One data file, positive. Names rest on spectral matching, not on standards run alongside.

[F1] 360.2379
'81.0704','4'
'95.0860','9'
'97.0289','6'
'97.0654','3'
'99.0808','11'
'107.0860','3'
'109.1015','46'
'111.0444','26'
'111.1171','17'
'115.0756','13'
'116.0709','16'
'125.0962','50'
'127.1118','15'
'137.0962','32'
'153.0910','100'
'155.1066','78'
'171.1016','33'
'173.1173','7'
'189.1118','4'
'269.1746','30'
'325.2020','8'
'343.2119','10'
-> Ion formula C18H34NO6+; adduct and structure open. Retention 8.1 min.
Peak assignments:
- 81.0704 = C6H9+
- 95.0860 = C7H11+
- 97.0289 = C5H5O2+
- 99.0808 = C6H11O+
- 109.1015 = C8H13+
- 111.0444 = C6H7O2+
- 111.1171 = C8H15+
- 115.0756 = C6H11O2+
- 125.0962 = C8H13O+
- 127.1118 = C8H15O+
- 137.0962 = C9H13O+
- 153.0910 = C9H13O2+
- 155.1066 = C9H15O2+
- 171.1016 = C9H15O3+
- 173.1173 = C9H17O3+
- 269.1746 = C15H25O4+ (C3H9NO2 lost)
- 325.2020 = C18H29O5+ (H2O + NH3 lost)
- 343.2119 = C18H31O6+ (NH3 lost)

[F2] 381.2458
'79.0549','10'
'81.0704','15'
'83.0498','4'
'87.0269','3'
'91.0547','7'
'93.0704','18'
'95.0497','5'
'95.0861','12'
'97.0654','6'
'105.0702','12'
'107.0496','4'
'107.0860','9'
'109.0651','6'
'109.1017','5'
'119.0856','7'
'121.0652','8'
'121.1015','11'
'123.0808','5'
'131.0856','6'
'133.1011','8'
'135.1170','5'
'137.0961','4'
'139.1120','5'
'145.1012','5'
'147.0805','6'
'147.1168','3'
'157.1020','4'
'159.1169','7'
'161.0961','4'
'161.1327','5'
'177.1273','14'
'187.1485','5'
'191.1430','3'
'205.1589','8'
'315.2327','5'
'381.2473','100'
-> Formula only (level 4): ion C22H37O3S+; adduct uncertain. Retention 8.2 min.
Peak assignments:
- 79.0549 = C6H7+
- 81.0704 = C6H9+
- 83.0498 = C5H7O+
- 87.0269 = C4H7S+
- 91.0547 = C7H7+
- 93.0704 = C7H9+
- 95.0497 = C6H7O+
- 95.0861 = C7H11+
- 97.0654 = C6H9O+
- 105.0702 = C8H9+
- 107.0496 = C7H7O+
- 107.0860 = C8H11+
- 109.0651 = C7H9O+
- 109.1017 = C8H13+
- 119.0856 = C9H11+
- 121.0652 = C8H9O+
- 121.1015 = C9H13+
- 123.0808 = C8H11O+
- 131.0856 = C10H11+
- 133.1011 = C10H13+
- 135.1170 = C10H15+
- 137.0961 = C9H13O+
- 139.1120 = C9H15O+
- 145.1012 = C11H13+
- 147.0805 = C10H11O+
- 147.1168 = C11H15+
- 157.1020 = C12H13+
- 159.1169 = C12H15+
- 161.0961 = C11H13O+
- 161.1327 = C12H17+
- 177.1273 = C12H17O+
- 187.1485 = C14H19+
- 191.1430 = C13H19O+
- 205.1589 = C14H21O+
- 315.2327 = C21H31O2+ (CH6OS lost)
- 381.2473 = C22H37O3S+ (precursor)

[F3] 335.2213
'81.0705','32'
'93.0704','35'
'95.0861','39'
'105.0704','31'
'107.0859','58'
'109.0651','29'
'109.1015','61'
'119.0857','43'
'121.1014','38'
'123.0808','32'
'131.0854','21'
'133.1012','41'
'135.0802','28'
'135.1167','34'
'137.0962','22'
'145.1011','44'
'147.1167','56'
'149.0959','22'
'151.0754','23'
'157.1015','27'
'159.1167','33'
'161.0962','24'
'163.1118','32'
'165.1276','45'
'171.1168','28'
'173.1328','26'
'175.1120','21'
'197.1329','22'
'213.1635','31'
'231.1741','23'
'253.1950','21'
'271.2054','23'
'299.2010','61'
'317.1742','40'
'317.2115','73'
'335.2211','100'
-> Ion formula C20H31O4+; adduct and structure open. Retention 8.3 min.
Peak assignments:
- 81.0705 = C6H9+
- 93.0704 = C7H9+
- 95.0861 = C7H11+
- 105.0704 = C8H9+
- 107.0859 = C8H11+
- 109.0651 = C7H9O+
- 109.1015 = C8H13+
- 119.0857 = C9H11+
- 121.1014 = C9H13+
- 123.0808 = C8H11O+
- 131.0854 = C10H11+
- 133.1012 = C10H13+
- 135.0802 = C9H11O+
- 135.1167 = C10H15+
- 137.0962 = C9H13O+
- 145.1011 = C11H13+
- 147.1167 = C11H15+
- 149.0959 = C10H13O+
- 151.0754 = C9H11O2+
- 157.1015 = C12H13+
- 159.1167 = C12H15+
- 161.0962 = C11H13O+
- 163.1118 = C11H15O+
- 165.1276 = C11H17O+
- 171.1168 = C13H15+
- 173.1328 = C13H17+
- 175.1120 = C12H15O+
- 213.1635 = C16H21+
- 231.1741 = C16H23O+
- 253.1950 = C19H25+ (CH6O4 lost)
- 271.2054 = C19H27O+ (CH2O2 + H2O lost)
- 299.2010 = C20H27O2+ (2 H2O lost)
- 317.2115 = C20H29O3+ (H2O lost)
- 335.2211 = C20H31O4+ (precursor)

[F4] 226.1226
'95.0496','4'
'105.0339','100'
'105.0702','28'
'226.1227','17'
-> [M+H]+ of N-phenethylbenzamide (C15H15NO); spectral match. C(CNC(=O)c1ccccc1)c1ccccc1 Regioisomers cannot be ruled out by MS2. Belongs to Benzenoids / Benzene and substituted derivatives. Retention 8.3 min.
Peak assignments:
- 95.0496 = C6H7O+
- 105.0339 = C7H5O+ benzoyl
- 105.0702 = C8H9+ from *CCc1ccccc1
- 226.1227 = C15H16NO+ (precursor)

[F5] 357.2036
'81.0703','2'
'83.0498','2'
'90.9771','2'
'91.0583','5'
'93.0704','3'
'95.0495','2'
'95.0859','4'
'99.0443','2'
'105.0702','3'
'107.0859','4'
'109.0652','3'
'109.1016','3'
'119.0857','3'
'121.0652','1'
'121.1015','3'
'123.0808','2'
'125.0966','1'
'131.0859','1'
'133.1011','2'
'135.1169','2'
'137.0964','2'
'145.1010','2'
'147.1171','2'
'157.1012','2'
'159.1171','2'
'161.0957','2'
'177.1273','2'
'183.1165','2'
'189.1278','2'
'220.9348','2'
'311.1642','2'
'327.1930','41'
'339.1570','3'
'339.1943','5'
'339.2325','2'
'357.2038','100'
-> Likely formula C20H30O4 ([M+Na]+, ion C20H30NaO4+). Retention 8.3 min.
Peak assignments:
- 81.0703 = C6H9+
- 83.0498 = C5H7O+
- 93.0704 = C7H9+
- 95.0859 = C7H11+
- 99.0443 = C5H7O2+
- 105.0702 = C8H9+
- 107.0859 = C8H11+
- 109.0652 = C7H9O+
- 109.1016 = C8H13+
- 119.0857 = C9H11+
- 121.1015 = C9H13+
- 133.1011 = C10H13+
- 135.1169 = C10H15+
- 137.0964 = C9H13O+
- 145.1010 = C11H13+
- 147.1171 = C11H15+
- 159.1171 = C12H15+
- 161.0957 = C11H13O+
- 327.1930 = C19H28NaO3+ (CH2O lost)
- 339.1943 = C20H28NaO3+ (H2O lost)
- 357.2038 = C20H30NaO4+ (precursor)

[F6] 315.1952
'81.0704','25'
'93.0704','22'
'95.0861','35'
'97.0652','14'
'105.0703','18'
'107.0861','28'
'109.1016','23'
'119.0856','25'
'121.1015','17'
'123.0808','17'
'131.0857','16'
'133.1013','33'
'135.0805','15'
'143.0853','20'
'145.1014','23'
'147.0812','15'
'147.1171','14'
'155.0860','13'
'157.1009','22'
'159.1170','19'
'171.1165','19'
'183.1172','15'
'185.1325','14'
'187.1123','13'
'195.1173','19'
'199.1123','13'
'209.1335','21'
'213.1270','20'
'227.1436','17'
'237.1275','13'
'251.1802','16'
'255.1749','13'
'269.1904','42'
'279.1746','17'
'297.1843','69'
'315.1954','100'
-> Ion formula C20H27O3+; adduct and structure open. Retention 8.3 min.
Peak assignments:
- 81.0704 = C6H9+
- 93.0704 = C7H9+
- 95.0861 = C7H11+
- 97.0652 = C6H9O+
- 105.0703 = C8H9+
- 107.0861 = C8H11+
- 109.1016 = C8H13+
- 119.0856 = C9H11+
- 121.1015 = C9H13+
- 123.0808 = C8H11O+
- 131.0857 = C10H11+
- 133.1013 = C10H13+
- 135.0805 = C9H11O+
- 143.0853 = C11H11+
- 145.1014 = C11H13+
- 147.0812 = C10H11O+
- 147.1171 = C11H15+
- 155.0860 = C12H11+
- 157.1009 = C12H13+
- 159.1170 = C12H15+
- 171.1165 = C13H15+
- 183.1172 = C14H15+
- 185.1325 = C14H17+
- 187.1123 = C13H15O+
- 195.1173 = C15H15+
- 199.1123 = C14H15O+
- 209.1335 = C16H17+
- 213.1270 = C15H17O+
- 227.1436 = C16H19O+ (C4H8O2 lost)
- 237.1275 = C17H17O+ (C3H10O2 lost)
- 251.1802 = C19H23+ (CH2O2 + H2O lost)
- 255.1749 = C18H23O+ (C2H4O2 lost)
- 269.1904 = C19H25O+ (CH2O2 lost)
- 279.1746 = C20H23O+ (2 H2O lost)
- 297.1843 = C20H25O2+ (H2O lost)
- 315.1954 = C20H27O3+ (precursor)

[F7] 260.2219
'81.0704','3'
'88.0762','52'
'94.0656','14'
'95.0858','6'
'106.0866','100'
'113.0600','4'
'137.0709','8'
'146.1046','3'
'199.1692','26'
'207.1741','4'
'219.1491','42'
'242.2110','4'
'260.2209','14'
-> Likely formula C14H29NO3 ([M+H]+, ion C14H30NO3+). Likely class: Fatty Acyls. Retention 8.3 min.
Peak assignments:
- 88.0762 = C4H10NO+
- 94.0656 = C6H8N+
- 95.0858 = C7H11+
- 106.0866 = C4H12NO2+
- 199.1692 = C12H23O2+ (C2H7NO lost)
- 207.1741 = C14H23O+ (2 H2O + NH3 lost)
- 242.2110 = C14H28NO2+ (H2O lost)
- 260.2209 = C14H30NO3+ (precursor)
Chance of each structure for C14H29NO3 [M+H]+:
- N,N-bis(2-hydroxyethyl)decanamide, CCCCCCCCCC(=O)N(CCO)CCO: 43%
- other: 57%

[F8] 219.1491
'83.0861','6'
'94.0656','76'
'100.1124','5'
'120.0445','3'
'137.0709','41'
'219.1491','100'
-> Ion formula C13H19N2O+; adduct and structure open. Likely class: Benzene and substituted derivatives. Retention 8.4 min.
Peak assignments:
- 83.0861 = C6H11+
- 94.0656 = C6H8N+
- 100.1124 = C6H14N+
- 137.0709 = C7H9N2O+ (C6H10 lost)
- 219.1491 = C13H19N2O+ (precursor)

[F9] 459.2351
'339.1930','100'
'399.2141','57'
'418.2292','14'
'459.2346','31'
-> Likely formula C24H36O7 ([M+Na]+, ion C24H36NaO7+). Retention 8.4 min.
Peak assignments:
- 339.1930 = C20H28NaO3+
- 399.2141 = C22H32NaO5+ (C2H4O2 lost)
- 459.2346 = C24H36NaO7+ (precursor)
Chance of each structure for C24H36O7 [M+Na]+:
- C=C1CC2OC3C4C(CC(C)C(OC(C)=O)C24)C(C)COC3(C)C(OC(C)=O)CC1O: 8%
- CC(=O)OC1(C)CCC(=O)C(C)=CC2OC1C1C(C(C)C)C(O)CC(C)(OC(C)=O)C21 (in silico): 3%
- hirsutalin K, C=C1CC2(O)OC(C3C(C(C)C)CCC(C)(OC(C)=O)C32)C(C)(OC(C)=O)CCC1=O: 3%
- other: 86%

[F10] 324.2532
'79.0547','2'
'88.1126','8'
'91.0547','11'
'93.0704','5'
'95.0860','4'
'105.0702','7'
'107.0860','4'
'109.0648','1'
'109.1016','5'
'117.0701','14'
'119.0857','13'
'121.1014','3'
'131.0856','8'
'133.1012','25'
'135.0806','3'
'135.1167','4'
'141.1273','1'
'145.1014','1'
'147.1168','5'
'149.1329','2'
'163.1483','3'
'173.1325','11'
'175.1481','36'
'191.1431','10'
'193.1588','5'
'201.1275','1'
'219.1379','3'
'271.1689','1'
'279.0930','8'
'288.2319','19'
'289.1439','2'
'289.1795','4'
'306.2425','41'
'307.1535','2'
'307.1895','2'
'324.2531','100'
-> Likely formula C19H33NO3 ([M+H]+, ion C19H34NO3+). Retention 8.4 min.
Peak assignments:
- 79.0547 = C6H7+
- 88.1126 = C5H14N+
- 91.0547 = C7H7+
- 93.0704 = C7H9+
- 95.0860 = C7H11+
- 105.0702 = C8H9+
- 107.0860 = C8H11+
- 109.1016 = C8H13+
- 117.0701 = C9H9+
- 119.0857 = C9H11+
- 121.1014 = C9H13+
- 131.0856 = C10H11+
- 133.1012 = C10H13+
- 135.0806 = C9H11O+
- 135.1167 = C10H15+
- 147.1168 = C11H15+
- 149.1329 = C11H17+
- 163.1483 = C12H19+
- 173.1325 = C13H17+
- 175.1481 = C13H19+
- 191.1431 = C13H19O+
- 193.1588 = C13H21O+
- 288.2319 = C19H30NO+ (2 H2O lost)
- 306.2425 = C19H32NO2+ (H2O lost)
- 324.2531 = C19H34NO3+ (precursor)

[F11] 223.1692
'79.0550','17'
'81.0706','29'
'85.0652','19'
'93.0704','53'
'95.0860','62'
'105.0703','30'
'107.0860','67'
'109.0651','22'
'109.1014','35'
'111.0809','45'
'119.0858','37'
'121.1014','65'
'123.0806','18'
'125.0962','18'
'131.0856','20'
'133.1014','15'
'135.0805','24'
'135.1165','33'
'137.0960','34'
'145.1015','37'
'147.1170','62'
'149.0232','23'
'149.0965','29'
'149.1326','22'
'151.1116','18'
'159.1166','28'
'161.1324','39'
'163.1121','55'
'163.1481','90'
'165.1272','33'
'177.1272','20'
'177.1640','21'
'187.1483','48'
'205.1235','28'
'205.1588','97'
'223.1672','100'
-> Unassigned. Retention 8.5 min.

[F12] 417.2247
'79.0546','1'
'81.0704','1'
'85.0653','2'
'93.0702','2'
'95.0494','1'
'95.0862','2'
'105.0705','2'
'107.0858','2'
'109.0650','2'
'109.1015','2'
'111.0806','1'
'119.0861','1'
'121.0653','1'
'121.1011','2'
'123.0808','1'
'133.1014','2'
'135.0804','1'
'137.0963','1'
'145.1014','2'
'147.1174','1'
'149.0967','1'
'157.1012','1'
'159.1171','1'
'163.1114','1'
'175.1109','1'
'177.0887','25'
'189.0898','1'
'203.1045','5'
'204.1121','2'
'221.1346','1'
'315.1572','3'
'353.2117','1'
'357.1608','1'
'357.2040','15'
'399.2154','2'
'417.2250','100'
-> Likely formula C22H34O6 ([M+Na]+, ion C22H34NaO6+). Retention 8.5 min.
Peak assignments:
- 81.0704 = C6H9+
- 85.0653 = C5H9O+
- 93.0702 = C7H9+
- 95.0862 = C7H11+
- 105.0705 = C8H9+
- 107.0858 = C8H11+
- 109.0650 = C7H9O+
- 109.1015 = C8H13+
- 111.0806 = C7H11O+
- 119.0861 = C9H11+
- 121.1011 = C9H13+
- 133.1014 = C10H13+
- 135.0804 = C9H11O+
- 137.0963 = C9H13O+
- 145.1014 = C11H13+
- 147.1174 = C11H15+
- 149.0967 = C10H13O+
- 159.1171 = C12H15+
- 177.0887 = C9H14NaO2+
- 203.1045 = C11H16NaO2+
- 315.1572 = C17H24NaO4+
- 357.2040 = C20H30NaO4+ (C2H4O2 lost)
- 399.2154 = C22H32NaO5+ (H2O lost)
- 417.2250 = C22H34NaO6+ (precursor)

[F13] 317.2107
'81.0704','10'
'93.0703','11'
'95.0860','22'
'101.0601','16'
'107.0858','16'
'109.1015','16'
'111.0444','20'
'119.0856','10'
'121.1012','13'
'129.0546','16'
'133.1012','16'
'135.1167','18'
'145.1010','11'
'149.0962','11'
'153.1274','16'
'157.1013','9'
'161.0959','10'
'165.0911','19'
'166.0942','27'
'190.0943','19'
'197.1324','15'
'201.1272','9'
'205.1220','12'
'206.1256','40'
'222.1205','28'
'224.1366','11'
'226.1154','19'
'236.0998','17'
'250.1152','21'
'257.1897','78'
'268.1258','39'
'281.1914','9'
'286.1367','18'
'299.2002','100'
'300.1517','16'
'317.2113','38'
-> Ion formula C20H29O3+; adduct and structure open. Retention 8.5 min.
Peak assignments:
- 81.0704 = C6H9+
- 93.0703 = C7H9+
- 95.0860 = C7H11+
- 101.0601 = C5H9O2+
- 107.0858 = C8H11+
- 109.1015 = C8H13+
- 111.0444 = C6H7O2+
- 119.0856 = C9H11+
- 121.1012 = C9H13+
- 129.0546 = C6H9O3+
- 133.1012 = C10H13+
- 135.1167 = C10H15+
- 145.1010 = C11H13+
- 149.0962 = C10H13O+
- 153.1274 = C10H17O+
- 157.1013 = C12H13+
- 161.0959 = C11H13O+
- 165.0911 = C10H13O2+
- 197.1324 = C15H17+
- 201.1272 = C14H17O+
- 205.1220 = C13H17O2+
- 257.1897 = C18H25O+ (C2H4O2 lost)
- 299.2002 = C20H27O2+ (H2O lost)
- 317.2113 = C20H29O3+ (precursor)

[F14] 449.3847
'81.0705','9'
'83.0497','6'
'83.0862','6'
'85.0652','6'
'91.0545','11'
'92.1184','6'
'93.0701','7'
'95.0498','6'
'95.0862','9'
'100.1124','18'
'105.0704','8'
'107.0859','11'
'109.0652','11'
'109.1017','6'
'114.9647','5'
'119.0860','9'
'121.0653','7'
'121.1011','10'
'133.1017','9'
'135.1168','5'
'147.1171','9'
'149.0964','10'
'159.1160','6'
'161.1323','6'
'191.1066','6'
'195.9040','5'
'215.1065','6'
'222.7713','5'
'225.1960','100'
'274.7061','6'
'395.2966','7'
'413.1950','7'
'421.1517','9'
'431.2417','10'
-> Ion formula C26H49N4O2+; adduct and structure open. Retention 8.5 min.
Peak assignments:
- 81.0705 = C6H9+
- 83.0497 = C5H7O+
- 83.0862 = C6H11+
- 85.0652 = C5H9O+
- 91.0545 = C7H7+
- 93.0701 = C7H9+
- 95.0498 = C6H7O+
- 95.0862 = C7H11+
- 100.1124 = C6H14N+
- 105.0704 = C8H9+
- 107.0859 = C8H11+
- 109.0652 = C7H9O+
- 109.1017 = C8H13+
- 119.0860 = C9H11+
- 121.0653 = C8H9O+
- 121.1011 = C9H13+
- 133.1017 = C10H13+
- 135.1168 = C10H15+
- 147.1171 = C11H15+
- 149.0964 = C10H13O+
- 159.1160 = C12H15+
- 161.1323 = C12H17+
- 191.1066 = C12H15O2+
- 215.1065 = C14H15O2+
- 225.1960 = C13H25N2O+

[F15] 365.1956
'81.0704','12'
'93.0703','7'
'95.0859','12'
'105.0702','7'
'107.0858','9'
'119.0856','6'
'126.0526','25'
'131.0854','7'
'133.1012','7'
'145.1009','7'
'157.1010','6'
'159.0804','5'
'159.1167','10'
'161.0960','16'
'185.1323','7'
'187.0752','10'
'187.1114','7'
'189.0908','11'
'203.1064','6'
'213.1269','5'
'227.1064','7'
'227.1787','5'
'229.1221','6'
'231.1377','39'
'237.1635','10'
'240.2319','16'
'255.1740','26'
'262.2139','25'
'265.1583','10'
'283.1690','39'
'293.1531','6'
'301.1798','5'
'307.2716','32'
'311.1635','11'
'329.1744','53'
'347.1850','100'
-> Likely formula C20H28O6 ([M+H]+, ion C20H29O6+). Retention 8.6 min.
Peak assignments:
- 81.0704 = C6H9+
- 93.0703 = C7H9+
- 95.0859 = C7H11+
- 105.0702 = C8H9+
- 107.0858 = C8H11+
- 119.0856 = C9H11+
- 131.0854 = C10H11+
- 133.1012 = C10H13+
- 145.1009 = C11H13+
- 157.1010 = C12H13+
- 159.0804 = C11H11O+
- 159.1167 = C12H15+
- 161.0960 = C11H13O+
- 185.1323 = C14H17+
- 187.0752 = C12H11O2+
- 187.1114 = C13H15O+
- 189.0908 = C12H13O2+
- 203.1064 = C13H15O2+
- 213.1269 = C15H17O+
- 227.1787 = C17H23+
- 229.1221 = C15H17O2+
- 231.1377 = C15H19O2+
- 237.1635 = C18H21+
- 255.1740 = C18H23O+
- 265.1583 = C19H21O+
- 283.1690 = C19H23O2+ (CH6O4 lost)
- 293.1531 = C20H21O2+ (H8O4 lost)
- 301.1798 = C19H25O3+ (CH2O2 + H2O lost)
- 311.1635 = C20H23O3+ (3 H2O lost)
- 329.1744 = C20H25O4+ (2 H2O lost)
- 347.1850 = C20H27O5+ (H2O lost)

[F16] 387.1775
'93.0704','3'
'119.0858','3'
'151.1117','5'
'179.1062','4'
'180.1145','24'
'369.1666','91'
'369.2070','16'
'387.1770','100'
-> Likely formula C20H28O6 ([M+Na]+, ion C20H28NaO6+). Retention 8.6 min.
Peak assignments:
- 151.1117 = C10H15O+
- 179.1062 = C11H15O2+
- 180.1145 = C11H16O2+•
- 369.1666 = C20H26NaO5+ (H2O lost)
- 387.1770 = C20H28NaO6+ (precursor)

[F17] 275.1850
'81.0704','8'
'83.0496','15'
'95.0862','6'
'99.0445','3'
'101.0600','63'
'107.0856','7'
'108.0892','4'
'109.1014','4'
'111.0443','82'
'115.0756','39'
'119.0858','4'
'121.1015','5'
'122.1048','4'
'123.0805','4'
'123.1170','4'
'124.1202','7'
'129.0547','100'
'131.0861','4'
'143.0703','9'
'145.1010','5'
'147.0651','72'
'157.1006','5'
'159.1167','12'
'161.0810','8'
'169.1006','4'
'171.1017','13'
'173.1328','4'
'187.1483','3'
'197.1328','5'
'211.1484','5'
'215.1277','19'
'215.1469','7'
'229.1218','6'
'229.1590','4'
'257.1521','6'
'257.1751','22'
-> Likely formula C14H26O5 ([M+H]+, ion C14H27O5+). Retention 8.6 min.
Peak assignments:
- 81.0704 = C6H9+
- 83.0496 = C5H7O+
- 95.0862 = C7H11+
- 101.0600 = C5H9O2+
- 107.0856 = C8H11+
- 111.0443 = C6H7O2+
- 115.0756 = C6H11O2+
- 119.0858 = C9H11+
- 121.1015 = C9H13+
- 123.0805 = C8H11O+
- 129.0547 = C6H9O3+
- 131.0861 = C10H11+
- 143.0703 = C7H11O3+
- 145.1010 = C11H13+
- 147.0651 = C6H11O4+
- 157.1006 = C12H13+
- 159.1167 = C12H15+
- 161.0810 = C7H13O4+
- 171.1017 = C9H15O3+
- 215.1277 = C11H19O4+ (C3H8O lost)
- 257.1751 = C14H25O4+ (H2O lost)

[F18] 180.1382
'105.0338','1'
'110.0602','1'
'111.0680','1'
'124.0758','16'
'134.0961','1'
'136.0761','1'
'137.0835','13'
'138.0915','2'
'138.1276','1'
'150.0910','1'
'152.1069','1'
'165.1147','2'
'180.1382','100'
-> Ion formula C11H18NO+; adduct and structure open. Retention 8.7 min.
Peak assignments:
- 110.0602 = C6H8NO+ (C5H10 lost)
- 124.0758 = C7H10NO+ (C4H8 lost)
- 136.0761 = C8H10NO+ (C3H8 lost)
- 137.0835 = C8H11NO+•
- 138.0915 = C8H12NO+ (C3H6 lost)
- 150.0910 = C9H12NO+ (C2H6 lost)
- 152.1069 = C9H14NO+ (C2H4 lost)
- 165.1147 = C10H15NO+•
- 180.1382 = C11H18NO+ (precursor)

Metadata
Source given for the study: environmental samples
Instrument: Q Exactive
Preparation in this study: Seawater (400 mL) solid phase extraction on PPL cartridges, eluted with 100% methanol; reverse phase C18 LC-MS/MS on Q Exactive.
Sample: depth (m): 10; method: C18 reverse phase, Q Exactive; setting: nearshore; material: seawater dissolved organic matter; extract: solid phase extraction (PPL), methanol elution
Study: DOM samples from Aruba 2019
